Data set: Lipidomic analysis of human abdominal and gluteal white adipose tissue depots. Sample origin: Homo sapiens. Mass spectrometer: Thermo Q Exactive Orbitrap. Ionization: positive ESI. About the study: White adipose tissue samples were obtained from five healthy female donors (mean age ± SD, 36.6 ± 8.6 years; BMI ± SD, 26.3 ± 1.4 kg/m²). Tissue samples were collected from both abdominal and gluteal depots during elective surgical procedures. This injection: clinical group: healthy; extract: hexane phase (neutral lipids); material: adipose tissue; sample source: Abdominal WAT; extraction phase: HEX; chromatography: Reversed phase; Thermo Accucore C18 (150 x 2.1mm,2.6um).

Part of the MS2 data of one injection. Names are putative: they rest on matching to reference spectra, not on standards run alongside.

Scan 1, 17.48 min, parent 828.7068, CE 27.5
67.0551; 55 [C5H7+] / 69.0707; 36 [C5H9+] / 71.0863; 30 [C5H11+] / 80.9486; 53
81.0706; 85 [C6H9+] / 83.0862; 42 [C6H11+] / 93.0705; 30 [C7H9+] / 95.0861; 100 [C7H11+]
97.1018; 33 [C7H13+] / 107.0861; 28 [C8H11+] / 109.1017; 56 [C8H13+] / 121.1016; 54
123.1173; 35 / 135.1172; 43
What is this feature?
Composition C52H94NO6+; not identified further. Class: Glycerolipids. (p = 0.97)

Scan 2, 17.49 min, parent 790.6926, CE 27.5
57.0707; 36 [C4H9+] / 67.0551; 55 [C5H7+] / 69.0707; 43 [C5H9+] / 81.0706; 86 [C6H9+]
83.0862; 55 [C6H11+] / 95.0861; 100 [C7H11+] / 97.1018; 37 [C7H13+] / 109.1016; 62 [C8H13+]
121.1015; 44 / 123.1172; 35 / 135.1171; 51 / 491.4104; 74 [C31H55O4+]
493.4261; 99 [C31H57O4+] / 519.4418; 52 [C33H59O4+]
Which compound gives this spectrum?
Level 3: TG 46:3 | C49H88O6 | [M+NH4]+.

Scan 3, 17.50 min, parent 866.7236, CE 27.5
67.0551; 59 [C5H7+] / 69.0707; 30 [C5H9+] / 71.0863; 37 [C5H11+] / 81.0706; 91 [C6H9+]
83.0862; 34 [C6H11+] / 91.0549; 32 [C7H7+] / 93.0705; 37 [C7H9+] / 95.0861; 100 [C7H11+]
109.1016; 56 [C8H13+] / 119.0859; 29 [C9H11+] / 121.1015; 46 / 123.1172; 34
135.1171; 32 / 547.4732; 57 [C35H63O4+]
Best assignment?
Ion C55H96NO6+, likely [M+NH4]+ of C55H92O6; structure open. Class: Glycerolipids. (p = 0.93)

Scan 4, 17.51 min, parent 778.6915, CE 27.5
67.0551; 31 [C5H7+] / 69.0707; 36 [C5H9+] / 81.0706; 63 [C6H9+] / 83.0862; 48 [C6H11+]
95.0861; 100 [C7H11+] / 97.1018; 39 [C7H13+] / 109.1017; 51 [C8H13+] / 121.1016; 30
123.1172; 35 / 479.4102; 37 [C30H55O4+] / 507.4420; 65 [C32H59O4+] / 519.4420; 36 [C33H59O4+]
535.4731; 43 [C34H63O4+] / 575.5045; 32 [C37H67O4+]
Best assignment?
Lipid: TG 45:2 (C48H88O6, [M+NH4]+).

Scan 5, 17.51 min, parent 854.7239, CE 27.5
67.0551; 64 [C5H7+] / 69.0707; 39 [C5H9+] / 81.0706; 93 [C6H9+] / 83.0863; 43 [C6H11+]
93.0705; 39 [C7H9+] / 95.0862; 100 [C7H11+] / 97.1018; 32 [C7H13+] / 107.0861; 41 [C8H11+]
109.1017; 59 [C8H13+] / 121.1016; 73 / 123.1172; 35 / 135.1171; 57
559.4734; 67 [C36H63O4+] / 769.6329; 57
Which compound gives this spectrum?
triacylglycerol; TG 51:6; C54H92O6; [M+NH4]+.

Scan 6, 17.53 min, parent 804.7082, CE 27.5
67.0550; 28 [C5H7+] / 69.0707; 37 [C5H9+] / 81.0706; 62 [C6H9+] / 83.0863; 27 [C6H11+]
95.0862; 100 [C7H11+] / 97.1018; 22 [C7H13+] / 109.1017; 43 [C8H13+] / 121.1016; 22
123.1172; 21 / 135.1172; 19 / 263.2377; 16 [C18H31O+] / 505.4259; 58 [C32H57O4+]
507.4419; 82 [C32H59O4+] / 601.5201; 55 [C39H69O4+]
Best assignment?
[M+NH4]+ of TG 47:3, C50H90O6 (rule-based lipid annotation). Sum composition; the individual chains are not resolved.

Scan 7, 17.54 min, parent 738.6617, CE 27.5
57.0708; 65 [C4H9+] / 71.0863; 50 [C5H11+] / 81.0706; 47 [C6H9+] / 83.0862; 43 [C6H11+]
85.1019; 32 [C6H13+] / 95.0862; 76 [C7H11+] / 97.1018; 32 [C7H13+] / 109.1017; 52 [C8H13+]
439.3792; 53 [C27H51O4+] / 465.3949; 100 [C29H53O4+] / 493.4263; 49 [C31H57O4+] / 521.4576; 46 [C33H61O4+]
523.4733; 28 [C33H63O4+] / 577.5200; 30 [C37H69O4+]
What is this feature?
Level 3: TG 42:1 | C45H84O6 | [M+NH4]+. Sum composition; the individual chains are not resolved.

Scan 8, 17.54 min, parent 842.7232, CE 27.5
67.0550; 65 [C5H7+] / 69.0707; 43 [C5H9+] / 81.0706; 95 [C6H9+] / 83.0862; 53 [C6H11+]
95.0861; 100 [C7H11+] / 97.1018; 37 [C7H13+] / 109.1017; 65 [C8H13+] / 121.1016; 72
123.1172; 38 / 135.1171; 58 / 545.4575; 96 [C35H61O4+] / 547.4731; 52 [C35H63O4+]
571.4731; 54 [C37H63O4+] / 599.5044; 47 [C39H67O4+]
Best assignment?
Level 3: TG 50:5 | C53H92O6 | [M+NH4]+.

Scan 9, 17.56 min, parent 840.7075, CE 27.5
67.0550; 54 [C5H7+] / 69.0707; 36 [C5H9+] / 71.0863; 44 [C5H11+] / 81.0706; 85 [C6H9+]
83.0862; 48 [C6H11+] / 85.1018; 32 [C6H13+] / 93.0705; 32 [C7H9+] / 95.0861; 100 [C7H11+]
97.1018; 33 [C7H13+] / 109.1017; 68 [C8H13+] / 121.1016; 49 / 123.1172; 32
135.1171; 34 / 521.4575; 62 [C33H61O4+]
What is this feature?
triacylglycerol; TG 50:6; C53H90O6; [M+NH4]+.

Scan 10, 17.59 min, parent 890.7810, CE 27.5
67.0550; 34 [C5H7+] / 69.0707; 32 [C5H9+] / 81.0706; 64 [C6H9+] / 83.0862; 41 [C6H11+]
95.0861; 81 [C7H11+] / 97.1018; 30 [C7H13+] / 109.1017; 59 [C8H13+] / 121.1016; 31
123.1172; 28 / 135.1171; 44 / 279.2322; 42 [C18H31O2+] / 577.5200; 95 [C37H69O4+]
591.4993; 88 [C37H67O5+] / 617.5150; 100 [C39H69O5+]
Identity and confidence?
Tentative composition C55H104NO7+.

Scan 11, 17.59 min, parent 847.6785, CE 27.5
81.0706; 10 [C6H9+] / 95.0861; 9 [C7H11+] / 109.1017; 7 [C8H13+] / 121.1016; 7
135.1172; 6 / 545.4575; 8 / 547.4733; 10 / 565.4240; 7 [C35H58NaO4+]
567.4395; 11 [C35H60NaO4+] / 569.4551; 10 [C35H62NaO4+] / 571.4731; 8 / 593.4553; 11 [C37H62NaO4+]
621.4861; 8 [C39H66NaO4+] / 847.6800; 100 [C53H92NaO6+ precursor]
What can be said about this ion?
Tentative composition C53H92NaO6+.

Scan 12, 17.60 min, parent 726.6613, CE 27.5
57.0708; 54 [C4H9+] / 69.0707; 26 [C5H9+] / 71.0863; 54 [C5H11+] / 81.0706; 48 [C6H9+]
83.0862; 32 [C6H11+] / 85.1018; 38 [C6H13+] / 95.0861; 91 [C7H11+] / 97.1018; 31 [C7H13+]
109.1017; 55 [C8H13+] / 123.1172; 30 / 453.3943; 35 / 467.4104; 66 [C29H55O4+]
481.4261; 99 [C30H57O4+] / 509.4574; 100 [C32H61O4+]
Best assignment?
Level 3: TG 41:0 | C44H84O6 | [M+NH4]+.

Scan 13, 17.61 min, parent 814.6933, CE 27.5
57.0708; 59 [C4H9+] / 67.0551; 44 [C5H7+] / 69.0707; 29 [C5H9+] / 71.0864; 57 [C5H11+]
81.0706; 79 [C6H9+] / 83.0862; 40 [C6H11+] / 85.1019; 43 [C6H13+] / 93.0705; 27 [C7H9+]
95.0862; 100 [C7H11+] / 97.1018; 28 [C7H13+] / 109.1017; 53 [C8H13+] / 121.1016; 37
467.4107; 36 [C29H55O4+] / 495.4417; 49 [C31H59O4+]
Identity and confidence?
Ion C51H92NO6+, likely [M+NH4]+ of C51H88O6; structure open. Class: Glycerolipids. (p = 0.96)

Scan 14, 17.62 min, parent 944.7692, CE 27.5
67.0550; 70 [C5H7+] / 79.0550; 31 [C6H7+] / 81.0706; 100 [C6H9+] / 91.0549; 48 [C7H7+]
93.0705; 53 [C7H9+] / 95.0862; 88 [C7H11+] / 105.0704; 33 [C8H9+] / 107.0860; 43 [C8H11+]
109.1017; 42 [C8H13+] / 119.0860; 39 [C9H11+] / 121.1016; 56 / 131.0859; 36 [C10H11+]
133.1015; 35 [C10H13+] / 135.1171; 40
Identity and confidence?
[M+NH4]+ of TG 58:10, C61H98O6 (rule-based lipid annotation).

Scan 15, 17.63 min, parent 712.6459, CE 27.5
57.0708; 51 [C4H9+] / 71.0863; 45 [C5H11+] / 81.0706; 26 [C6H9+] / 83.0862; 19 [C6H11+]
85.1019; 30 [C6H13+] / 95.0862; 47 [C7H11+] / 109.1017; 31 [C8H13+] / 127.1121; 15 [C8H15O+]
155.1433; 18 [C10H19O+] / 439.3792; 100 [C27H51O4+] / 467.4106; 53 [C29H55O4+] / 495.4418; 37 [C31H59O4+]
523.4734; 35 [C33H63O4+] / 551.5048; 22 [C35H67O4+]
Identity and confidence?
[M+NH4]+ of TG 40:0, C43H82O6 (rule-based lipid annotation). Only the total of carbons and double bonds is known.

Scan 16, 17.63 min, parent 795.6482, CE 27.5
67.0550; 5 [C5H7+] / 71.0863; 5 [C5H11+] / 81.0706; 10 [C6H9+] / 83.0862; 6 [C6H11+]
95.0861; 11 [C7H11+] / 109.1017; 6 [C8H13+] / 493.4261; 11 / 515.4081; 9 [C31H56NaO4+]
517.4260; 10 / 539.4078; 11 [C33H56NaO4+] / 567.4395; 5 [C35H60NaO4+] / 575.5044; 7
597.4862; 9 [C37H66NaO4+] / 795.6484; 100 [C49H88NaO6+ precursor]
Which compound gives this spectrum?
Tentative composition C49H88NaO6+.

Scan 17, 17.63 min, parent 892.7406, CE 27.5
67.0550; 61 [C5H7+] / 69.0706; 50 [C5H9+] / 81.0706; 93 [C6H9+] / 83.0862; 62 [C6H11+]
93.0705; 35 [C7H9+] / 95.0861; 100 [C7H11+] / 97.1017; 47 [C7H13+] / 107.0860; 31 [C8H11+]
109.1017; 67 [C8H13+] / 121.1016; 67 / 123.1172; 34 / 135.1171; 59
547.4731; 65 [C35H63O4+] / 577.5196; 40
What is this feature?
Level 3: TG 54:8 | C57H94O6 | [M+NH4]+.

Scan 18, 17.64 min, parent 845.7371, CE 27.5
67.0550; 65 [C5H7+] / 69.0707; 48 [C5H9+] / 81.0706; 98 [C6H9+] / 83.0862; 52 [C6H11+]
93.0705; 40 [C7H9+] / 95.0861; 100 [C7H11+] / 96.0895; 38 / 97.1017; 37 [C7H13+]
109.1017; 61 [C8H13+] / 121.1016; 71 / 122.1049; 34 / 135.1171; 54
548.4725; 34 / 549.4800; 41
What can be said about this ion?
Composition C52H97N2O6+; not identified further. This ion alone may not settle the call. (p = 0.96)

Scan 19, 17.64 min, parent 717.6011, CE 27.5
57.0708; 11 [C4H9+] / 71.0863; 10 [C5H11+] / 85.1019; 7 [C6H13+] / 95.0861; 11 [C7H11+]
109.1017; 7 [C8H13+] / 439.3792; 25 / 461.3608; 18 [C27H50NaO4+] / 467.4102; 13
489.3928; 9 [C29H54NaO4+] / 495.4419; 10 / 523.4732; 9 / 545.4557; 7 [C33H62NaO4+]
551.5049; 9 / 717.6016; 100 [C43H82NaO6+ precursor]
What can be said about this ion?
Ion C43H82NaO6+, likely [M+Na]+ of C43H82O6; structure open. Class: Glycerolipids. (p = 0.94)

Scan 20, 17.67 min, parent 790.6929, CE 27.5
57.0708; 44 [C4H9+] / 67.0550; 44 [C5H7+] / 71.0863; 43 [C5H11+] / 81.0706; 85 [C6H9+]
83.0862; 53 [C6H11+] / 85.1019; 31 [C6H13+] / 95.0861; 100 [C7H11+] / 97.1018; 32 [C7H13+]
109.1017; 59 [C8H13+] / 121.1016; 41 / 123.1172; 34 / 493.4261; 72 [C31H57O4+]
517.4263; 76 [C33H57O4+] / 575.5045; 57 [C37H67O4+]
What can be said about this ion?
[M+NH4]+ of TG 46:3, C49H88O6 (rule-based lipid annotation). Sum composition; the individual chains are not resolved.

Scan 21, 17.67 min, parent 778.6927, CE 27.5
57.0708; 36 [C4H9+] / 67.0550; 32 [C5H7+] / 69.0707; 32 [C5H9+] / 71.0863; 32 [C5H11+]
81.0706; 68 [C6H9+] / 83.0862; 42 [C6H11+] / 85.1019; 25 [C6H13+] / 95.0862; 99 [C7H11+]
97.1018; 33 [C7H13+] / 109.1017; 55 [C8H13+] / 123.1173; 34 / 481.4262; 100 [C30H57O4+]
519.4419; 54 [C33H59O4+] / 561.4888; 67 [C36H65O4+]
Annotation?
Lipid: TG 45:2 (C48H88O6, [M+NH4]+).

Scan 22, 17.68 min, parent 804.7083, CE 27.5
67.0550; 46 [C5H7+] / 69.0707; 53 [C5H9+] / 81.0706; 86 [C6H9+] / 83.0862; 61 [C6H11+]
95.0862; 100 [C7H11+] / 97.1018; 53 [C7H13+] / 109.1017; 65 [C8H13+] / 121.1016; 56
123.1173; 43 / 135.1171; 48 / 507.4419; 81 [C32H59O4+] / 533.4577; 93 [C34H61O4+]
545.4576; 34 [C35H61O4+] / 561.4888; 61 [C36H65O4+]
Which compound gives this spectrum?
Level 3: TG 47:3 | C50H90O6 | [M+NH4]+.

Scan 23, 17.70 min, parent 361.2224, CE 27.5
129.0187; 100 [C5H5O4+] / 157.0136; 8 [C6H5O5+] / 185.0813; 43 [C9H13O4+] / 245.1389; 7
Best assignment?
Neutral formula C18H32O7 ([M+H]+); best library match Tributyl citrate, SMILES CCCCOC(=O)CC(O)(CC(=O)OCCCC)C(=O)OCCCC.

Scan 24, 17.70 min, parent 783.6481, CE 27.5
57.0708; 5 [C4H9+] / 81.0706; 7 [C6H9+] / 83.0862; 4 [C6H11+] / 95.0862; 10 [C7H11+]
97.1018; 4 [C7H13+] / 109.1017; 6 [C8H13+] / 123.1173; 4 / 481.4263; 10
503.4083; 10 [C30H56NaO4+] / 519.4423; 7 / 541.4240; 7 [C33H58NaO4+] / 561.4887; 9
583.4707; 10 [C36H64NaO4+] / 783.6485; 100 [C48H88NaO6+ precursor]
What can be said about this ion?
Ion C48H88NaO6+, likely [M+Na]+ of C48H88O6; structure open. Class: Glycerolipids. (p = 0.96)

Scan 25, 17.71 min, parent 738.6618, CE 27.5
57.0708; 51 [C4H9+] / 67.0550; 21 [C5H7+] / 69.0707; 23 [C5H9+] / 71.0863; 56 [C5H11+]
81.0706; 46 [C6H9+] / 83.0862; 38 [C6H11+] / 85.1018; 33 [C6H13+] / 95.0861; 64 [C7H11+]
97.1017; 32 [C7H13+] / 109.1017; 38 [C8H13+] / 439.3788; 23 [C27H51O4+] / 465.3948; 100 [C29H53O4+]
493.4261; 56 [C31H57O4+] / 523.4732; 65 [C33H63O4+]
Identity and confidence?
Level 3: TG 42:1 | C45H84O6 | [M+NH4]+. Only the total of carbons and double bonds is known.

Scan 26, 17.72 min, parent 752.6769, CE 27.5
57.0708; 66 [C4H9+] / 69.0707; 40 [C5H9+] / 71.0864; 54 [C5H11+] / 81.0706; 68 [C6H9+]
83.0863; 55 [C6H11+] / 85.1019; 35 [C6H13+] / 95.0862; 100 [C7H11+] / 97.1018; 47 [C7H13+]
109.1017; 64 [C8H13+] / 123.1172; 38 / 453.3946; 58 [C28H53O4+] / 481.4262; 41 [C30H57O4+]
493.4262; 47 [C31H57O4+] / 535.4733; 53 [C34H63O4+]
Best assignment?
Lipid: TG 43:1 (C46H86O6, [M+NH4]+).

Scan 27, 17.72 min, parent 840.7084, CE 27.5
67.0551; 42 [C5H7+] / 69.0707; 24 [C5H9+] / 71.0864; 63 [C5H11+] / 81.0706; 63 [C6H9+]
83.0863; 33 [C6H11+] / 85.1019; 46 [C6H13+] / 91.0549; 25 [C7H7+] / 93.0705; 22 [C7H9+]
95.0862; 91 [C7H11+] / 97.1018; 24 [C7H13+] / 109.1017; 60 [C8H13+] / 123.1172; 28
131.0859; 23 [C10H11+] / 495.4419; 100 [C31H59O4+]
Annotation?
triacylglycerol; TG 50:6; C53H90O6; [M+NH4]+.

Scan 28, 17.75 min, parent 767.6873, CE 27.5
57.0708; 68 [C4H9+] / 67.0551; 53 [C5H7+] / 69.0707; 38 [C5H9+] / 71.0864; 55 [C5H11+]
81.0706; 83 [C6H9+] / 83.0863; 51 [C6H11+] / 85.1019; 34 [C6H13+] / 95.0862; 100 [C7H11+]
97.1018; 34 [C7H13+] / 109.1017; 60 [C8H13+] / 135.1172; 54 / 492.4138; 35
493.4178; 48 / 494.4210; 44 [C30H56NO4+]
Annotation?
Composition C46H91N2O6+; not identified further. This ion alone may not settle the call. (p = 0.92)

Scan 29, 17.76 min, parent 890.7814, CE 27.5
67.0550; 46 [C5H7+] / 69.0707; 38 [C5H9+] / 71.0863; 43 [C5H11+] / 81.0706; 89 [C6H9+]
83.0862; 50 [C6H11+] / 95.0861; 100 [C7H11+] / 97.1018; 39 [C7H13+] / 109.1017; 64 [C8H13+]
121.1016; 38 / 135.1171; 46 / 279.2322; 38 / 577.5200; 86 [C37H69O4+]
591.4991; 57 [C37H67O5+] / 617.5148; 81 [C39H69O5+]
Identity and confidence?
Ion C55H104NO7+, likely [M+NH4]+ of C55H100O7; structure open. Class: Glycerolipids. (p = 0.96)

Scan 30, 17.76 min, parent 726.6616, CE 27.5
57.0708; 63 [C4H9+] / 71.0863; 70 [C5H11+] / 81.0706; 60 [C6H9+] / 83.0862; 40 [C6H11+]
85.1019; 50 [C6H13+] / 95.0862; 95 [C7H11+] / 97.1018; 31 [C7H13+] / 109.1017; 55 [C8H13+]
155.1433; 35 [C10H19O+] / 453.3947; 100 [C28H53O4+] / 467.4105; 74 [C29H55O4+] / 481.4260; 51 [C30H57O4+]
509.4576; 44 [C32H61O4+] / 537.4888; 84 [C34H65O4+]
Which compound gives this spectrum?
triacylglycerol; TG 41:0; C44H84O6; [M+NH4]+.
